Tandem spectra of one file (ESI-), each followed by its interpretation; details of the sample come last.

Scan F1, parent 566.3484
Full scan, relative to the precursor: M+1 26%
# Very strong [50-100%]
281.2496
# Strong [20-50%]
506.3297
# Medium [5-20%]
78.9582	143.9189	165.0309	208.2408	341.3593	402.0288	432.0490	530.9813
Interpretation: Fragments are those of a lysophosphatidylcholine. Mass fits LPC 18:1, C26H52NO7P, as [M+HCOO]-. Double-bond position and branching are not determined. Elutes at 8.3 min. CE 30.
Peak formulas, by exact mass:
506.3297: C25H49NO7P-
281.2496: C18H33O2-

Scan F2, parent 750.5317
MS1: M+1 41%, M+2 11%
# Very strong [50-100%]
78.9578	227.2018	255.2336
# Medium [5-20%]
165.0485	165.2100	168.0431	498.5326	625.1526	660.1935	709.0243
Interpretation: Ion C39H77NO10P-, likely [M+HCOO]- of C38H76NO8P; structure open. Class: Glycerophospholipids. Elutes at 9.1 min. CE 30.
Peak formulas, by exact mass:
255.2336: C16H31O2-
227.2018: C14H27O2-
168.0431: C4H11NO4P-

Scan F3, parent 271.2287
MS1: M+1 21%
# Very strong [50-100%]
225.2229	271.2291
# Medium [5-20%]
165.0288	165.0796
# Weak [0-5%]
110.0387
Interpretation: Composition C16H31O3-; not identified further. Class: Fatty Acyls. Elutes at 10.0 min. CE 30.
Peak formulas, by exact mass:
271.2291: precursor
225.2229: C15H29O-

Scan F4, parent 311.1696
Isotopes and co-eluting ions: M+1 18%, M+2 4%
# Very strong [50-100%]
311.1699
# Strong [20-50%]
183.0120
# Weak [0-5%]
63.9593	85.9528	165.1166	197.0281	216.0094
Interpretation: Ion C17H27O3S-, likely [M-H]- of C17H28O3S; structure open. Class: Benzene and substituted derivatives. Elutes at 11.9 min. CE 30.
Peak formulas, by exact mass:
311.1699: precursor
197.0281: C9H9O3S-
183.0120: C8H7O3S-
Candidates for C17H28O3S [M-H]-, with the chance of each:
0.13 4-undecan-3-ylbenzenesulfonic acid, CCCCCCCCC(CC)c1ccc(S(=O)(=O)O)cc1
0.11 4-undecan-6-ylbenzenesulfonic acid, CCCCCC(CCCCC)c1ccc(S(=O)(=O)O)cc1
0.07 C11-LAS, CCCCCCC(CCCC)c1ccc(S(=O)(=O)O)cc1
0.07 4-undecan-2-ylbenzenesulfonic acid, CCCCCCCCCC(C)c1ccc(S(=O)(=O)O)cc1
0.62 other

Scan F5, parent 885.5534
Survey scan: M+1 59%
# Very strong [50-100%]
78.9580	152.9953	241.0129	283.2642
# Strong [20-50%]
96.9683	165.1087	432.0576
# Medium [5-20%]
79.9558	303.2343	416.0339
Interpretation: Fragments are those of a phosphatidylinositol. Mass fits PI 18:0_20:4, C47H83O13P, as [M-H]-. Elutes at 12.9 min. CE 30.
Peak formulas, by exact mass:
303.2343: C20H31O2-
283.2642: C18H35O2-
241.0129: C6H10O8P-

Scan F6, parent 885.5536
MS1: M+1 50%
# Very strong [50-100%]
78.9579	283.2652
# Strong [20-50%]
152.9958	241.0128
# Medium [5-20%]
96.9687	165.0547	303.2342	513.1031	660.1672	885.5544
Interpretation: [M-H]- of PI 18:0_20:4, C47H83O13P (rule-based lipid annotation). Double-bond positions are not determined. Elutes at 13.9 min. CE 30.
Peak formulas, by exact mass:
885.5544: precursor
303.2342: C20H31O2-
283.2652: C18H35O2-
241.0128: C6H10O8P-
152.9958: C3H6O5P-

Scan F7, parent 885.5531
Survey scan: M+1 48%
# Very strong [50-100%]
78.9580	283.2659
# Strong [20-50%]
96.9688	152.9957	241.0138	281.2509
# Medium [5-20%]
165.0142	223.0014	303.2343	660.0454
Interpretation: Fragments are those of a phosphatidylinositol. Mass fits PI 18:0_20:4, C47H83O13P, as [M-H]-. Double-bond positions are not determined. Elutes at 14.6 min. CE 30.
Peak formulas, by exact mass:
303.2343: C20H31O2-
283.2659: C18H35O2-
281.2509: C18H33O2-
241.0138: C6H10O8P-
223.0014: C6H8O7P-
152.9957: C3H6O5P-

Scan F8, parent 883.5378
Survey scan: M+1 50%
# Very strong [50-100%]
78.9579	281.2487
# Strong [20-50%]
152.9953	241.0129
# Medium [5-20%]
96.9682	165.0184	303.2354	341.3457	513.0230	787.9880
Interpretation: Lipid: PI 18:1_20:4 (C47H81O13P, [M-H]-). Elutes at 14.6 min. CE 30.
Peak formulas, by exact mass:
303.2354: C20H31O2-
281.2487: C18H33O2-
241.0129: C6H10O8P-

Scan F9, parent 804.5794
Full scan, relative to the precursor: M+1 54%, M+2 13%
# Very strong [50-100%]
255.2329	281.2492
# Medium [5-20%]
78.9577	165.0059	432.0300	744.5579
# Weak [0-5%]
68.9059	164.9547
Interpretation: Level 3: PC 16:0_18:1 | C42H82NO8P | [M+HCOO]-. Elutes at 14.7 min. CE 30.
Peak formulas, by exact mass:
744.5579: C41H79NO8P-
281.2492: C18H33O2-
255.2329: C16H31O2-

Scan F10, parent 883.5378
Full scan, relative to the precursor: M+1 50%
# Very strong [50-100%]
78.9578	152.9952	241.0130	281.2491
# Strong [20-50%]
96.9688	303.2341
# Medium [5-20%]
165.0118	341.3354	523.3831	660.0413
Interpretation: Head-group and chain ions give phosphatidylinositol: PI 18:1_20:4, C47H81O13P, [M-H]-. Chain lengths come from the fragments; sn-positions and double-bond positions are open. Elutes at 14.7 min. CE 30.
Peak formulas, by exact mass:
523.3831: C34H51O4-
303.2341: C20H31O2-
281.2491: C18H33O2-
241.0130: C6H10O8P-

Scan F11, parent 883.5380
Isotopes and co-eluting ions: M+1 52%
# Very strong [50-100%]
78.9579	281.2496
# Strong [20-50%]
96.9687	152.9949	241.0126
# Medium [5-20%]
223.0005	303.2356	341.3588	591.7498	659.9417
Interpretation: [M-H]- of PI 18:1_20:4, C47H81O13P (rule-based lipid annotation). Chain lengths come from the fragments; sn-positions and double-bond positions are open. Elutes at 15.0 min. CE 30.
Peak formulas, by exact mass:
303.2356: C20H31O2-
281.2496: C18H33O2-
241.0126: C6H10O8P-

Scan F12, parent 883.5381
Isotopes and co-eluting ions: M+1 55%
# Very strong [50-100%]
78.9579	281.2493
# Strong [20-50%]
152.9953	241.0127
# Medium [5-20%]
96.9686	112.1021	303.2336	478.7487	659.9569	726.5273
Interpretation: Lipid: PI 18:1_20:4 (C47H81O13P, [M-H]-). Double-bond positions are not determined. Elutes at 15.1 min. CE 30.
Peak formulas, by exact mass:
303.2336: C20H31O2-
281.2493: C18H33O2-
241.0127: C6H10O8P-

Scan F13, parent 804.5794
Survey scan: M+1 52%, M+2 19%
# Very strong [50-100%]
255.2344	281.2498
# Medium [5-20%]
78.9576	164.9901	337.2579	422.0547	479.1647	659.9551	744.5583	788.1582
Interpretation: Level 3: PC 16:0_18:1 | C42H82NO8P | [M+HCOO]-. Double-bond positions are not determined. Elutes at 15.2 min. CE 30.
Peak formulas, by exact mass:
744.5583: C41H79NO8P-
281.2498: C18H33O2-
255.2344: C16H31O2-

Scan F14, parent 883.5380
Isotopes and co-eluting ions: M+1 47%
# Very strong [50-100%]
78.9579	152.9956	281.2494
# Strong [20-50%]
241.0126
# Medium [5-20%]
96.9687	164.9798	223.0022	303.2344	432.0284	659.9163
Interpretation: [M-H]- of PI 18:1_20:4, C47H81O13P (rule-based lipid annotation). Double-bond positions are not determined. Elutes at 15.4 min. CE 30.
Peak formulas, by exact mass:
303.2344: C20H31O2-
281.2494: C18H33O2-
241.0126: C6H10O8P-
223.0022: C6H8O7P-
152.9956: C3H6O5P-

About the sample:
Species: Homo sapiens
Acquired on: Thermo Q Exactive Orbitrap
Method: negative mode, reversed phase
Time: 24 h
Material: cultured cells
Strain: 5637 bladder cancer cell line
This injection: treatment: Hypoxia plus glucose restriction; chromatography: Reversed phase; Acquity UPLC HSS T3 (150 x 2.1mm,1.8um)
Project: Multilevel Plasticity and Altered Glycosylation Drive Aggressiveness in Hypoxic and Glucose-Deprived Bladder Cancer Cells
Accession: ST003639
